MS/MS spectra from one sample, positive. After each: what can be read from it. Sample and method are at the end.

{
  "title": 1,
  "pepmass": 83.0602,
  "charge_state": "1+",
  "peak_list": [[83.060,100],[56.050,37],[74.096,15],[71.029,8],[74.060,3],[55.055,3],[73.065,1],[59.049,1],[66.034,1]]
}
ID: Ion C4H7N2+, likely [M+H]+ of C4H6N2; structure open. Estimated probability 0.94. Collision energy 10.
Structure candidates for C4H6N2 [M+H]+, most likely first: Fomepizole, Cc1cn[nH]c1 48%; 4-methylimidazole, Cc1cnc[nH]1 6%; not listed 46%
Peak assignments: m/z 83.060 precursor; m/z 56.050 C3H6N+ (HCN lost)

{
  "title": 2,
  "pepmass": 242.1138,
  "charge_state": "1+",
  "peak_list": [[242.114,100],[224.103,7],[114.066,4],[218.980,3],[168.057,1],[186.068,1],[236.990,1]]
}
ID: Ion formula C10H16N3O4+; adduct and structure open. Estimated probability 0.99. Collision energy 15.
Peak assignments: m/z 242.114 precursor; m/z 224.103 C10H14N3O3+ (H2O lost); m/z 114.066 C4H8N3O+ (C6H8O3 lost)

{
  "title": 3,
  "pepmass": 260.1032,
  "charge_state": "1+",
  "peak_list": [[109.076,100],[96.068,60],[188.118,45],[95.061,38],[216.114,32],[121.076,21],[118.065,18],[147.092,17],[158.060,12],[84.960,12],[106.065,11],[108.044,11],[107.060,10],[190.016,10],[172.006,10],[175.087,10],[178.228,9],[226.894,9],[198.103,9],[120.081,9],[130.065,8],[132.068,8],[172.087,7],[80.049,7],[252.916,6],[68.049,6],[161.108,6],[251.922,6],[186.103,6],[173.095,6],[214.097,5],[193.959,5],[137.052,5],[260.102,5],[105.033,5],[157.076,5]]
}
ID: Ion C13H14N3O3+, likely [M+H]+ of C13H13N3O3; structure open. Estimated probability 0.86. Collision energy 40.
Peak assignments: m/z 260.102 precursor; m/z 216.114 C12H14N3O+ (CO2 lost); m/z 214.097 C12H12N3O+ (CH2O2 lost); m/z 198.103 C12H12N3+ (CH2O3 lost); m/z 188.118 C11H14N3+ (C2O3 lost); m/z 186.103 C11H12N3+ (C2H2O3 lost); m/z 175.087 C10H11N2O+ (C3H3NO2 lost); m/z 172.087 C10H10N3+ (C3H4O3 lost); m/z 161.108 C10H13N2+ (C3HNO3 lost); m/z 158.060 C10H8NO+ (C3H6N2O2 lost); m/z 157.076 C10H9N2+ (C3H5NO3 lost); m/z 147.092 C9H11N2+ (C4H3NO3 lost); m/z 130.065 C9H8N+ (C4H6N2O3 lost); m/z 121.076 C7H9N2+ (C6H5NO3 lost); m/z 120.081 C8H10N+ (C5H4N2O3 lost); m/z 118.065 C8H8N+ (C5H6N2O3 lost); m/z 109.076 C6H9N2+ (C7H5NO3 lost); m/z 108.044 C6H6NO+ (C7H8N2O2 lost); m/z 107.060 C6H7N2+ (C7H7NO3 lost); m/z 106.065 C7H8N+ (C6H6N2O3 lost); m/z 105.033 C7H5O+ (C6H9N3O2 lost); m/z 95.061 C5H7N2+ (C8H7NO3 lost); m/z 80.049 C5H6N+ (C8H8N2O3 lost); m/z 68.049 C4H6N+ (C9H8N2O3 lost)

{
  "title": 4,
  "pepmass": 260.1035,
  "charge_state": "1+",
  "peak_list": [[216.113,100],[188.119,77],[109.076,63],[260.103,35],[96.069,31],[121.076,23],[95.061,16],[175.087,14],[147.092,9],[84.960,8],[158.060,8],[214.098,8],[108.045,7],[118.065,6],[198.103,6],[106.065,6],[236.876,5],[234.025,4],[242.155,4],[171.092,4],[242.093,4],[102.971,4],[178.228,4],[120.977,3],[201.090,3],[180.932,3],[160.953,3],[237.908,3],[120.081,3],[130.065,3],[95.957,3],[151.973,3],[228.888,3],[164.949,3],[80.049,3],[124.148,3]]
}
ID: Ion C13H14N3O3+, likely [M+H]+ of C13H13N3O3; structure open. Estimated probability 0.72. Collision energy 30.
Peak assignments: m/z 260.103 precursor; m/z 242.093 C13H12N3O2+ (H2O lost); m/z 216.113 C12H14N3O+ (CO2 lost); m/z 214.098 C12H12N3O+ (CH2O2 lost); m/z 198.103 C12H12N3+ (CH2O3 lost); m/z 188.119 C11H14N3+ (C2O3 lost); m/z 175.087 C10H11N2O+ (C3H3NO2 lost); m/z 171.092 C11H11N2+ (C2H3NO3 lost); m/z 158.060 C10H8NO+ (C3H6N2O2 lost); m/z 147.092 C9H11N2+ (C4H3NO3 lost); m/z 121.076 C7H9N2+ (C6H5NO3 lost); m/z 118.065 C8H8N+ (C5H6N2O3 lost); m/z 109.076 C6H9N2+ (C7H5NO3 lost); m/z 108.045 C6H6NO+ (C7H8N2O2 lost); m/z 106.065 C7H8N+ (C6H6N2O3 lost); m/z 95.061 C5H7N2+ (C8H7NO3 lost)

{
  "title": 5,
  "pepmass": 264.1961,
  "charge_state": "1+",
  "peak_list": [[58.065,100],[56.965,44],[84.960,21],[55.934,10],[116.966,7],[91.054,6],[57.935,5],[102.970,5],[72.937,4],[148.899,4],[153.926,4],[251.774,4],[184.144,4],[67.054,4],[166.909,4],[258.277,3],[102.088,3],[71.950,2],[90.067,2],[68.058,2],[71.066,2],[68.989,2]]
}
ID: Ion C16H26NO2+, likely [M+H]+ of C16H25NO2; structure open. Estimated probability 0.94. Collision energy 80.
Structure candidates for C16H25NO2 [M+H]+, most likely first: Tramadol, COc1cccc(C2(O)CCCCC2CN(C)C)c1 29%; Desvenlafaxine, CN(C)CC(c1ccc(O)cc1)C1(O)CCCCC1 11%; CC1CCC(CN(C)C)C(O)(c2cccc(O)c2)C1 4%; not listed 56%
Peak assignments: m/z 91.054 C7H7+ (C9H19NO2 lost); m/z 58.065 C3H8N+

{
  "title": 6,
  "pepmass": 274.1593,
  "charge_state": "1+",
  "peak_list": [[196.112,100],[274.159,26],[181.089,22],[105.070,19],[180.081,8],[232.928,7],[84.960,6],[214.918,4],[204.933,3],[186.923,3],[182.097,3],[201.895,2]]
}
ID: Ion C20H20N+, likely [M+H]+ of C20H19N; structure open. Estimated probability 0.96. Collision energy 30.
Structure candidates for C20H19N [M+H]+, most likely first: N-phenyl-2-(1-phenylethyl)aniline, CC(c1ccccc1)c1ccccc1Nc1ccccc1 43%; CC(c1ccccc1)c1cccc(-c2ccccc2)c1N (in silico) 8%; not listed 49%
Peak assignments: m/z 274.159 precursor; m/z 196.112 C14H14N+ (C6H6 lost); m/z 181.089 C13H11N+•; m/z 180.081 C13H10N+ (C7H10 lost); m/z 105.070 C8H9+ (C12H11N lost)

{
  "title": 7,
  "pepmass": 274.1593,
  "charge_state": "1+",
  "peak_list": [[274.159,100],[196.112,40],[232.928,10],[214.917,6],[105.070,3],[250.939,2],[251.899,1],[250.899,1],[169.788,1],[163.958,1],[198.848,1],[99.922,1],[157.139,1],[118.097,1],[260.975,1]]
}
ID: Ion C20H20N+, likely [M+H]+ of C20H19N; structure open. Class: Benzene and substituted derivatives. Estimated probability 0.98. Collision energy 15.
Structure candidates for C20H19N [M+H]+, most likely first: N-phenyl-2-(1-phenylethyl)aniline, CC(c1ccccc1)c1ccccc1Nc1ccccc1 40%; CC(c1ccccc1)c1cccc(-c2ccccc2)c1N (in silico) 7%; not listed 53%
Peak assignments: m/z 274.159 precursor; m/z 196.112 C14H14N+ (C6H6 lost); m/z 105.070 C8H9+ (C12H11N lost)

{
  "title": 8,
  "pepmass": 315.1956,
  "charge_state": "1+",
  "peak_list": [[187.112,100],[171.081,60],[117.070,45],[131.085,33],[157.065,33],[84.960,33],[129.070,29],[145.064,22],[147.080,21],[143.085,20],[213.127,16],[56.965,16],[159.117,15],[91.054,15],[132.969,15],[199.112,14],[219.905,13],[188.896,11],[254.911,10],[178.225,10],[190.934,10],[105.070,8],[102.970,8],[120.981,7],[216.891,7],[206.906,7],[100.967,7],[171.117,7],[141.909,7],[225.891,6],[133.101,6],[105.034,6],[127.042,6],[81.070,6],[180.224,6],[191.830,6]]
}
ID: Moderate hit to 1,4a-dimethyl-9-oxo-7-propan-2-yl-3,4,10,10a-tetrahydro-2H-phenanthrene-1-carboxylic acid, CC(C)c1ccc2c(c1)C(=O)CC1C(C)(C(=O)O)CCCC21C; C20H26O3 as [M+H]+. The formula is firmer than the structure. Belongs to Lipids and lipid-like molecules > Prenol lipids. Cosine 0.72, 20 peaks. Collision energy 60.
Peak assignments: m/z 213.127 C15H17O+ (C5H10O2 lost); m/z 199.112 C14H15O+ (C6H12O2 lost); m/z 187.112 C13H15O+ (C7H12O2 lost); m/z 171.117 C13H15+ (C7H12O3 lost); m/z 171.081 C12H11O+ (C8H16O2 lost); m/z 159.117 C12H15+ (C8H12O3 lost); m/z 157.065 C11H9O+ (C9H18O2 lost); m/z 147.080 C10H11O+ (C10H16O2 lost); m/z 145.064 C10H9O+ (C10H18O2 lost); m/z 143.085 C11H11+ (C9H16O3 lost); m/z 133.101 C10H13+ (C10H14O3 lost); m/z 131.085 C10H11+ (C10H16O3 lost); m/z 129.070 C10H9+ (C10H18O3 lost); m/z 117.070 C9H9+ (C11H18O3 lost); m/z 105.070 C8H9+; m/z 91.054 C7H7+; m/z 81.070 C6H9+

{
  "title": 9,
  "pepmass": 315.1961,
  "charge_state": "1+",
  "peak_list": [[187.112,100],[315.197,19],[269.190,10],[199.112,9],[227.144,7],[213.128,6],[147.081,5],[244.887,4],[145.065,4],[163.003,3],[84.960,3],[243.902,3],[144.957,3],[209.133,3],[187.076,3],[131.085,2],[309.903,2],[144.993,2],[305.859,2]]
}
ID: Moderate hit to 1,4a-dimethyl-9-oxo-7-propan-2-yl-3,4,10,10a-tetrahydro-2H-phenanthrene-1-carboxylic acid, CC(C)c1ccc2c(c1)C(=O)CC1C(C)(C(=O)O)CCCC21C; C20H26O3 as [M+H]+. The formula is firmer than the structure. (Lipids and lipid-like molecules / Prenol lipids). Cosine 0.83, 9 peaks. Collision energy 30.
Peak assignments: m/z 315.197 precursor; m/z 269.190 C19H25O+ (CH2O2 lost); m/z 227.144 C16H19O+ (C4H8O2 lost); m/z 213.128 C15H17O+ (C5H10O2 lost); m/z 209.133 C16H17+ (C4H10O3 lost); m/z 199.112 C14H15O+ (C6H12O2 lost); m/z 187.112 C13H15O+ (C7H12O2 lost); m/z 147.081 C10H11O+ (C10H16O2 lost); m/z 145.065 C10H9O+ (C10H18O2 lost); m/z 131.085 C10H11+ (C10H16O3 lost)

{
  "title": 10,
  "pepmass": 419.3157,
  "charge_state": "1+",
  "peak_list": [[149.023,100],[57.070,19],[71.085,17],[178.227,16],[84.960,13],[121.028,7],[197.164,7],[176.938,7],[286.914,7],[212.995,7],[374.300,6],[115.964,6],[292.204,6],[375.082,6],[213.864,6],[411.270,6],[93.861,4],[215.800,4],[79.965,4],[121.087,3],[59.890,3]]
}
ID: Ion C26H43O4+, likely [M+H]+ of C26H42O4; structure open. Class: Benzene and substituted derivatives. Estimated probability 0.94. Collision energy 60.
Structure candidates for C26H42O4 [M+H]+, most likely first: Diisononyl phthalate, CC(C)CCCCCCOC(=O)c1ccccc1C(=O)OCCCCCCC(C)C 11%; Octyl decyl phthalate, CCCCCCCCCCOC(=O)c1ccccc1C(=O)OCCCCCCCC 6%; Dinonyl phthalate, CCCCCCCCCOC(=O)c1ccccc1C(=O)OCCCCCCCCC 6%; not listed 77%
Peak assignments: m/z 149.023 C8H5O3+; m/z 121.028 C7H5O2+; m/z 71.085 C5H11+; m/z 57.070 C4H9+

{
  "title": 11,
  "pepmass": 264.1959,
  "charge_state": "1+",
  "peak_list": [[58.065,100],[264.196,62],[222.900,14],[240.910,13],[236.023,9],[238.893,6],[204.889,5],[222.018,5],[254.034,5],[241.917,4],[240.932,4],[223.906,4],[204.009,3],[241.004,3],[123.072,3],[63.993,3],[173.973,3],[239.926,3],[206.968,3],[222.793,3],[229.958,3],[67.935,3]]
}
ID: Ion C16H26NO2+, likely [M+H]+ of C16H25NO2; structure open. Estimated probability 0.90. Collision energy 15.
Structure candidates for C16H25NO2 [M+H]+, most likely first: Tramadol, COc1cccc(C2(O)CCCCC2CN(C)C)c1 42%; Desvenlafaxine, CN(C)CC(c1ccc(O)cc1)C1(O)CCCCC1 11%; CC1CCCC(CN(C)C)C1(O)c1cccc(O)c1 5%; CC1CCC(CN(C)C)C(O)(c2cccc(O)c2)C1 4%; not listed 38%
Peak assignments: m/z 264.196 precursor; m/z 58.065 C3H8N+

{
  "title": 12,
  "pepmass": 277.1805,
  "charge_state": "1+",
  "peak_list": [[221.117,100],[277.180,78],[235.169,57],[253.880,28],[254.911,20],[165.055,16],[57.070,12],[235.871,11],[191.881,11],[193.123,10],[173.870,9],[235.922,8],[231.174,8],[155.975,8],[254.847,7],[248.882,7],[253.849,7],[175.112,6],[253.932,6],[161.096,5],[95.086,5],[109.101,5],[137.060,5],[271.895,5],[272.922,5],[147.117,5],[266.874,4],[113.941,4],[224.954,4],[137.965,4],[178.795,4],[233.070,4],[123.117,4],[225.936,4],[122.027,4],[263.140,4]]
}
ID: Ion formula C17H25O3+; adduct and structure open. Estimated probability 0.92. Collision energy 25.
Peak assignments: m/z 277.180 precursor; m/z 235.169 C15H23O2+ (C2H2O lost); m/z 231.174 C16H23O+ (CH2O2 lost); m/z 221.117 C13H17O3+ (C4H8 lost); m/z 193.123 C12H17O2+ (C5H8O lost); m/z 175.112 C12H15O+ (C5H10O2 lost); m/z 165.055 C9H9O3+ (C8H16 lost); m/z 161.096 C11H13O+ (C6H12O2 lost); m/z 147.117 C11H15+ (C6H10O3 lost); m/z 137.060 C8H9O2+ (C9H16O lost); m/z 109.101 C8H13+ (C9H12O3 lost); m/z 95.086 C7H11+ (C10H14O3 lost); m/z 57.070 C4H9+

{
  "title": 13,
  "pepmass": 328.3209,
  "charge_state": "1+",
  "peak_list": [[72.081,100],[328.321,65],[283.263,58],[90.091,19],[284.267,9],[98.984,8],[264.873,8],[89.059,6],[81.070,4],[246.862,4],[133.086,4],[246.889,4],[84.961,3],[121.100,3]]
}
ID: Ion C20H42NO2+, likely [M+H]+ of C20H41NO2; structure open. Class: Fatty Acyls. Estimated probability 0.97. Collision energy 25.
Structure candidates for C20H41NO2 [M+H]+, most likely first: 2-(dimethylamino)ethyl hexadecanoate, CCCCCCCCCCCCCCCC(=O)OCCN(C)C 15%; 1-(dimethylamino)ethyl hexadecanoate, CCCCCCCCCCCCCCCC(=O)OC(C)N(C)C 7%; not listed 78%
Peak assignments: m/z 328.321 precursor; m/z 283.263 C18H35O2+ (C2H7N lost); m/z 90.091 C4H12NO+; m/z 81.070 C6H9+; m/z 72.081 C4H10N+

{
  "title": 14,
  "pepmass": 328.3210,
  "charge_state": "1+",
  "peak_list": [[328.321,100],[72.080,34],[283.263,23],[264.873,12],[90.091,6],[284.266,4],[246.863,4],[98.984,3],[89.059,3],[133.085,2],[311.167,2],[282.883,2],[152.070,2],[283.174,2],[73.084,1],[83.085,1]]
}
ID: Ion C20H42NO2+, likely [M+H]+ of C20H41NO2; structure open. Estimated probability 0.97. Collision energy 20.
Structure candidates for C20H41NO2 [M+H]+, most likely first: 1-(dimethylamino)ethyl hexadecanoate, CCCCCCCCCCCCCCCC(=O)OC(C)N(C)C 10%; 2-(dimethylamino)ethyl hexadecanoate, CCCCCCCCCCCCCCCC(=O)OCCN(C)C 7%; not listed 83%
Peak assignments: m/z 328.321 precursor; m/z 283.263 C18H35O2+ (C2H7N lost); m/z 90.091 C4H12NO+; m/z 72.080 C4H10N+

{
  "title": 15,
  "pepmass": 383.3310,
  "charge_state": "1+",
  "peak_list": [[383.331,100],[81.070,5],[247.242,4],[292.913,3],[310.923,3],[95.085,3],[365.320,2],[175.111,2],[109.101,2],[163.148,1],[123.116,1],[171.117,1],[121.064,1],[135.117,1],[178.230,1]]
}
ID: Ion formula C27H43O+; adduct and structure open. Class: Steroids and steroid derivatives. Estimated probability 1.00. Collision energy 25.
Structure candidates, most likely first: 3,5-cholestadien-7-one, CC(C)CCCC(C)C1CCC2C3C(=O)C=C4C=CCCC4(C)C3CCC12C as [M+H]+ 48%; CC(C)CCCC(C)C1CCC2C3=CC=C4CC(=O)CCC4(C)C3CCC21C as [M+H]+ 14%; 7-Oxocholesterol, CC(C)CCCC(C)C1CCC2C3C(=O)C=C4CC(O)CCC4(C)C3CCC12C as [M+H-H2O]+ 7%; CC(C)CCCC(C)C1CCC2C3C(C=O)=C4C=CCCC4(C)C3CCC12C as [M+H]+ 4%; not listed 27%
Peak assignments: m/z 383.331 precursor; m/z 247.242 C18H31+ (C9H12O lost); m/z 175.111 C12H15O+; m/z 171.117 C13H15+; m/z 163.148 C12H19+; m/z 135.117 C10H15+; m/z 123.116 C9H15+; m/z 121.064 C8H9O+; m/z 109.101 C8H13+; m/z 95.085 C7H11+; m/z 81.070 C6H9+

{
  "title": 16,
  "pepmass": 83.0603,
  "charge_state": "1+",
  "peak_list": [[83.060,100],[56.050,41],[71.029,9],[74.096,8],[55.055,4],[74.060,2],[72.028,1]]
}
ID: Ion C4H7N2+, likely [M+H]+ of C4H6N2; structure open. Estimated probability 0.95. Collision energy 20.
Structure candidates for C4H6N2 [M+H]+, most likely first: Fomepizole, Cc1cn[nH]c1 48%; 4-methylimidazole, Cc1cnc[nH]1 6%; not listed 46%
Peak assignments: m/z 83.060 precursor; m/z 56.050 C3H6N+ (HCN lost)

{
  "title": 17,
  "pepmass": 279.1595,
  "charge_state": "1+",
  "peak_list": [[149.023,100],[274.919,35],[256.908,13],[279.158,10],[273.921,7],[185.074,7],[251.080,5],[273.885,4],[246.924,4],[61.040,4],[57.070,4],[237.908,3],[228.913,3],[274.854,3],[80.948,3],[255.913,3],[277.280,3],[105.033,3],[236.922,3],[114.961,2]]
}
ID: Ion formula C16H23O4+; adduct and structure open. Class: Benzene and substituted derivatives. Estimated probability 0.97. Collision energy 15.
Structure candidates for C16H22O4 [M+H]+, most likely first: O=C1CCC2(CC1)OOC1(O2)C2CC3CC(C2)CC1C3 31%; Dibutyl phthalate, CCCCOC(=O)c1ccccc1C(=O)OCCCC 12%; Diisobutyl phthalate, CC(C)COC(=O)c1ccccc1C(=O)OCC(C)C 3%; not listed 54%
Peak assignments: m/z 279.158 precursor; m/z 149.023 C8H5O3+ (C8H18O lost)

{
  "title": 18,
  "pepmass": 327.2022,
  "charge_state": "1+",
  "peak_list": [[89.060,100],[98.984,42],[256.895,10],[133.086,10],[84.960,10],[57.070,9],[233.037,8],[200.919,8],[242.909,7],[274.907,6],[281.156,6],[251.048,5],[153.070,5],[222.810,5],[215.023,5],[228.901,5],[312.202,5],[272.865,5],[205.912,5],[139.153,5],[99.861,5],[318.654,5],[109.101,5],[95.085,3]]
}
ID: heptaethylene glycol, OCCOCCOCCOCCOCCOCCOCCO; C14H30O8, [M+H]+. No standard was run. Estimated probability 1.00. Collision energy 40.
Structure candidates for C14H30O8 [M+H]+, most likely first: heptaethylene glycol, OCCOCCOCCOCCOCCOCCOCCO 100%; not listed 0%
Peak assignments: m/z 153.070 C12H9+ (C2H22O8 lost); m/z 133.086 C6H13O3+ (*CCOCCOCCO); m/z 109.101 C8H13+; m/z 89.060 C4H9O2+ (*CCOCCO); m/z 57.070 C4H9+

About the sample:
Species named by the depositors: Homo sapiens
Project: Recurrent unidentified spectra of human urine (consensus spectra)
